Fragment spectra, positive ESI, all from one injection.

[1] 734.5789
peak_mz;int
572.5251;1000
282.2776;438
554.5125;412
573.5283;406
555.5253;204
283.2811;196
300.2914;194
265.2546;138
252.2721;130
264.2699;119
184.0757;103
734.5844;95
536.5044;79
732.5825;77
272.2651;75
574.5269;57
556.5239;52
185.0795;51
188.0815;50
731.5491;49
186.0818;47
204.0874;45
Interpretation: C40H80NO10+; most likely C40H79NO10 as [M+H]+. No structure assigned. Confidence 0.96. Observed at 11.8 min.
Annotated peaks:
- 734.5844 C40H80NO10+ precursor
- 572.5251 C34H70NO5+
- 554.5125 C34H68NO4+
- 536.5044 C34H66NO3+
- 300.2914 C18H38NO2+
- 282.2776 C18H36NO+
- 265.2546 C18H33O+
- 264.2699 C18H34N+
- 204.0874 C8H14NO5+
- 184.0757 C12H10NO+

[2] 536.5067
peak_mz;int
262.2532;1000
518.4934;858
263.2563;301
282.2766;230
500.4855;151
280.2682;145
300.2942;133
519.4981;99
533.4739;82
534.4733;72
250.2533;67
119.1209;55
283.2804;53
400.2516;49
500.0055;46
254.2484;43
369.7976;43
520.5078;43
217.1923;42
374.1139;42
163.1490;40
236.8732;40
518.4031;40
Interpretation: C34H66NO3+; most likely C34H65NO3 as [M+H]+. No structure assigned. Confidence 0.95. Observed at 13.1 min.
Annotated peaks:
- 518.4934 C34H64NO2+ loss of H2O
- 500.4855 C34H62NO+ loss of 2 H2O
- 262.2532 C18H32N+
- 254.2484 C16H32NO+
- 250.2533 C17H32N+
- 163.1490 C12H19+

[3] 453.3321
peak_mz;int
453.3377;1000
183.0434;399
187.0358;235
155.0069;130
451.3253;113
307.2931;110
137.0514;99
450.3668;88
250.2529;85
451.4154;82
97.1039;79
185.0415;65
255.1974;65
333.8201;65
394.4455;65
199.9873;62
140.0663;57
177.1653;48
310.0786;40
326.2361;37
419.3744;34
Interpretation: Unknown. Observed at 12.3 min.

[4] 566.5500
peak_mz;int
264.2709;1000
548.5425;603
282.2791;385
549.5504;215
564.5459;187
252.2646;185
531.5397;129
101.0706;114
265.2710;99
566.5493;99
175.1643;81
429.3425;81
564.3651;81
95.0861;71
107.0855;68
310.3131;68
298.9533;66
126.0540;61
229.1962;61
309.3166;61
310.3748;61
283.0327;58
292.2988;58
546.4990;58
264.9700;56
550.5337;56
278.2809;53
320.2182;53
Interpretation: Level 3: Cer 18:1;O2/18:0 | C36H71NO3 | [M+H]+. Observed at 11.9 min.
Annotated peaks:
- 566.5493 C36H72NO3+ precursor
- 548.5425 C36H70NO2+ loss of H2O
- 310.3131 C20H40NO+
- 309.3166 C21H41O+
- 292.2988 C20H38N+
- 282.2791 C18H36NO+
- 264.2709 C18H34N+
- 229.1962 C17H25+
- 126.0540 C6H8NO2+
- 107.0855 C8H11+
- 95.0861 C7H11+

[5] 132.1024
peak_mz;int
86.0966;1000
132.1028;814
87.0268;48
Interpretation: C6H14NO2+; most likely C6H13NO2 as [M+H]+. No structure assigned. Confidence 0.94. Observed at 11.2 min.
Candidates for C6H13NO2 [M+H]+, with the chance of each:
- Isoleucine, CCC(C)C(N)C(=O)O, p=0.30
- Leucine, CC(C)CC(N)C(=O)O, p=0.05
- none of these, p=0.65
Annotated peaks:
- 132.1028 C6H14NO2+ precursor
- 86.0966 C5H12N+ loss of CH2O2

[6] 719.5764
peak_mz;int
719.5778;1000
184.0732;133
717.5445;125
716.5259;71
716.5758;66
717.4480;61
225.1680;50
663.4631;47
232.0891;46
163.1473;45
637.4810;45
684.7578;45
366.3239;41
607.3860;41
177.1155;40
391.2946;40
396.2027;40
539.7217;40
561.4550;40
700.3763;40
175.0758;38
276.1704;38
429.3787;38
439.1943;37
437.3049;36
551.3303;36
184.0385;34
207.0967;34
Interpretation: No confident match or formula. Observed at 11.2 min.

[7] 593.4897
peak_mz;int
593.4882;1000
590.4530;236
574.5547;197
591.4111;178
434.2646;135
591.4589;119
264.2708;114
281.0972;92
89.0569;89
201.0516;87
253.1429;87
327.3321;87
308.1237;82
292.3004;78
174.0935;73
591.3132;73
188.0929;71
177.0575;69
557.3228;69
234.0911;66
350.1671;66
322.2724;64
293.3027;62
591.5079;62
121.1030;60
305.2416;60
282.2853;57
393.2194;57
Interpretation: No confident match or formula. Observed at 12.0 min.

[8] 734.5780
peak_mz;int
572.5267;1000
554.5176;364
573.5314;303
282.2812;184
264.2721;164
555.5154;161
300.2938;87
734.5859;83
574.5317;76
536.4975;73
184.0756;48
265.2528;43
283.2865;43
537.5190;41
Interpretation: C40H80NO10+; most likely C40H79NO10 as [M+H]+. No structure assigned. Confidence 0.97. Observed at 11.8 min.
Annotated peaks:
- 734.5859 C40H80NO10+ precursor
- 572.5267 C34H70NO5+
- 555.5154 C38H67O2+
- 554.5176 C34H68NO4+
- 282.2812 C18H36NO+
- 265.2528 C18H33O+
- 184.0756 C12H10NO+

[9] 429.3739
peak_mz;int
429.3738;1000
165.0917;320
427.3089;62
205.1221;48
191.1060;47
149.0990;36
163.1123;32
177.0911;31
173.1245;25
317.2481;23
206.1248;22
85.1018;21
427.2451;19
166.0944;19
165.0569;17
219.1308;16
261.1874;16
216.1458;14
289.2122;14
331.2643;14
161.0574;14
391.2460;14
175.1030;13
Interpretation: Composition C29H49O2+; not identified further. Confidence 0.99. Observed at 12.9 min.
Annotated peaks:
- 429.3738 C29H49O2+ precursor
- 331.2643 C22H35O2+ loss of C7H14
- 317.2481 C21H33O2+
- 261.1874 C17H25O2+
- 205.1221 C13H17O2+
- 191.1060 C12H15O2+
- 177.0911 C11H13O2+
- 165.0917 C10H13O2+
- 163.1123 C11H15O+
- 85.1018 C6H13+

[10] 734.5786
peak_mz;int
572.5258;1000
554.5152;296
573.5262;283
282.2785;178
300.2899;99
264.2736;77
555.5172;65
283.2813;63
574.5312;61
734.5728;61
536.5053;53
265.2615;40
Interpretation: C40H80NO10+; most likely C40H79NO10 as [M+H]+. No structure assigned. Confidence 0.99. Observed at 11.8 min.
Annotated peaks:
- 734.5728 C40H80NO10+ precursor
- 572.5258 C34H70NO5+
- 554.5152 C34H68NO4+
- 536.5053 C34H66NO3+
- 300.2899 C18H38NO2+
- 282.2785 C18H36NO+

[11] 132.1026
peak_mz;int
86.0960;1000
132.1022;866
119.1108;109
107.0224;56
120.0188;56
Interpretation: C6H14NO2+; most likely C6H13NO2 as [M+H]+. No structure assigned. Confidence 0.97. Observed at 11.6 min.
Candidates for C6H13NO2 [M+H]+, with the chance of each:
- Isoleucine, CCC(C)C(N)C(=O)O, p=0.30
- Leucine, CC(C)CC(N)C(=O)O, p=0.05
- none of these, p=0.65
Annotated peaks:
- 132.1022 C6H14NO2+ precursor
- 86.0960 C5H12N+ loss of CH2O2

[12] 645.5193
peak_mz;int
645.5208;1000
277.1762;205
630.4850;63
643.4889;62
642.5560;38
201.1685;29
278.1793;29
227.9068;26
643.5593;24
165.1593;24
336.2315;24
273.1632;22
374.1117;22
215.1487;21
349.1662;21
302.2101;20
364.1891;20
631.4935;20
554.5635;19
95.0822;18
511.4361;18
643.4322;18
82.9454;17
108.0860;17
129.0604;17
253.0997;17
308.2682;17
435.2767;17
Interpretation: Unknown. Observed at 12.8 min.

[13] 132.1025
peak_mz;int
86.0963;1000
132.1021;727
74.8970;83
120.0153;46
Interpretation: C6H14NO2+; most likely C6H13NO2 as [M+H]+. No structure assigned. Confidence 0.98. Observed at 11.6 min.
Candidates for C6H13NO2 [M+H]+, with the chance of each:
- Isoleucine, CCC(C)C(N)C(=O)O, p=0.30
- Leucine, CC(C)CC(N)C(=O)O, p=0.04
- none of these, p=0.66
Annotated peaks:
- 132.1021 C6H14NO2+ precursor
- 86.0963 C5H12N+ loss of CH2O2

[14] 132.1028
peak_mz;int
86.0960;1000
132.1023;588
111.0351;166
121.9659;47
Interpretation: C6H14NO2+; most likely C6H13NO2 as [M+H]+. No structure assigned. Confidence 0.93. Observed at 12.7 min.
Candidates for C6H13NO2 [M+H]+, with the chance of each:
- Isoleucine, CCC(C)C(N)C(=O)O, p=0.30
- Leucine, CC(C)CC(N)C(=O)O, p=0.04
- none of these, p=0.66
Annotated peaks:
- 132.1023 C6H14NO2+ precursor
- 86.0960 C5H12N+ loss of CH2O2

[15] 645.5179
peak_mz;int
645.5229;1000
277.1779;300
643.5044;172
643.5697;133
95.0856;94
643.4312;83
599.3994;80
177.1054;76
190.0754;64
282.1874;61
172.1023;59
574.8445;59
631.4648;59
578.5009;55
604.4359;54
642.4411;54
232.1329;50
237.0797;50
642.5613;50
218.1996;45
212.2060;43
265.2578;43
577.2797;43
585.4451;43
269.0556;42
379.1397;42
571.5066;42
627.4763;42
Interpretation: Unknown. Observed at 12.5 min.

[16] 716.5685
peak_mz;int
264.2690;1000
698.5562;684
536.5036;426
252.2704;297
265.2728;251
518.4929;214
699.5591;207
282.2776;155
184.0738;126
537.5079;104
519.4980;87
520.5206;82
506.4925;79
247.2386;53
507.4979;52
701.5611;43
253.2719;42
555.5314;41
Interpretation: C40H78NO9+; most likely C40H77NO9 as [M+H]+. No structure assigned. Class: Sphingolipids. Confidence 0.96. Observed at 12.3 min.
Annotated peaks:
- 698.5562 C40H76NO8+ loss of H2O
- 555.5314 C35H71O4+
- 536.5036 C34H66NO3+
- 518.4929 C34H64NO2+
- 507.4979 C37H63+
- 506.4925 C33H64NO2+
- 282.2776 C18H36NO+
- 264.2690 C18H34N+
- 252.2704 C17H34N+

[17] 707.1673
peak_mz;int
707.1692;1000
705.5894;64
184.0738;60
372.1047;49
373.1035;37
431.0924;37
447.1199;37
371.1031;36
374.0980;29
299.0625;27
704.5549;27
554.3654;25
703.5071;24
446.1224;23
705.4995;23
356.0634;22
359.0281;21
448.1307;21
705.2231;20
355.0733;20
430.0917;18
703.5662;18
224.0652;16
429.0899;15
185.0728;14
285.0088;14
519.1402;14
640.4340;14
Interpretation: No confident match or formula. Observed at 12.1 min.

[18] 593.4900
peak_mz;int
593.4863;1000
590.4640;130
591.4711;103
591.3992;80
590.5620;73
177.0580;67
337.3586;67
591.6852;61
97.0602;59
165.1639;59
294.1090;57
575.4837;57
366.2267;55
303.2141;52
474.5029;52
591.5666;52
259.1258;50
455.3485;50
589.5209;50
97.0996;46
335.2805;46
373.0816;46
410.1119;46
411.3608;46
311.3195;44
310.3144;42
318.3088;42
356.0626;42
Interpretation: Not annotated. Observed at 12.6 min.

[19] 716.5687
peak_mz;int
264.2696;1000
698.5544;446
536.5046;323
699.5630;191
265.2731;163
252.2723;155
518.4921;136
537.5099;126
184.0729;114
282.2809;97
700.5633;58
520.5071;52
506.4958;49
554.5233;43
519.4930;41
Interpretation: C40H78NO9+; most likely C40H77NO9 as [M+H]+. No structure assigned. Confidence 0.98. Observed at 12.3 min.
Annotated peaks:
- 698.5544 C40H76NO8+ loss of H2O
- 536.5046 C34H66NO3+
- 520.5071 C34H66NO2+
- 518.4921 C34H64NO2+
- 506.4958 C33H64NO2+
- 282.2809 C18H36NO+
- 264.2696 C18H34N+

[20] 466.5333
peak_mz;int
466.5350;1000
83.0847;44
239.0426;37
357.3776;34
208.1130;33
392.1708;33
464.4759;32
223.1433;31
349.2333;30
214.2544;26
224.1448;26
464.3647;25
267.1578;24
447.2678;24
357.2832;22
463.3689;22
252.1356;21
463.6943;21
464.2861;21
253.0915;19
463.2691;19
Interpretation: Not annotated. Observed at 13.1 min.

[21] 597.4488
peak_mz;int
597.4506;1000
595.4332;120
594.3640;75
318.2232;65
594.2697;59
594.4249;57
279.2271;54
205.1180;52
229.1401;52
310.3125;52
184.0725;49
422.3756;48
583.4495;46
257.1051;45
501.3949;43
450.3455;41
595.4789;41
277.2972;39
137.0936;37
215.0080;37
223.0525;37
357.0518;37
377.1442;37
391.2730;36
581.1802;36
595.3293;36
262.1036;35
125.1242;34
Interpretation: No confident match or formula. Observed at 11.4 min.

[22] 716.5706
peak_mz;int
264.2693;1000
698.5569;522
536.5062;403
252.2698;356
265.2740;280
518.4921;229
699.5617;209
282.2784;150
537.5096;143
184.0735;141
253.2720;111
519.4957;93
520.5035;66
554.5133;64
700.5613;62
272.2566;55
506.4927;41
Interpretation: C40H78NO9+; most likely C40H77NO9 as [M+H]+. No structure assigned. Confidence 0.97. Observed at 12.3 min.
Annotated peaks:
- 698.5569 C40H76NO8+ loss of H2O
- 554.5133 C34H68NO4+
- 536.5062 C34H66NO3+
- 518.4921 C34H64NO2+
- 506.4927 C33H64NO2+
- 282.2784 C18H36NO+
- 264.2693 C18H34N+
- 252.2698 C17H34N+

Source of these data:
Organism or sample type: Mus musculus
Acquired on: maXis
Extract: ethanol-water (9:1)
Material: feces
Method: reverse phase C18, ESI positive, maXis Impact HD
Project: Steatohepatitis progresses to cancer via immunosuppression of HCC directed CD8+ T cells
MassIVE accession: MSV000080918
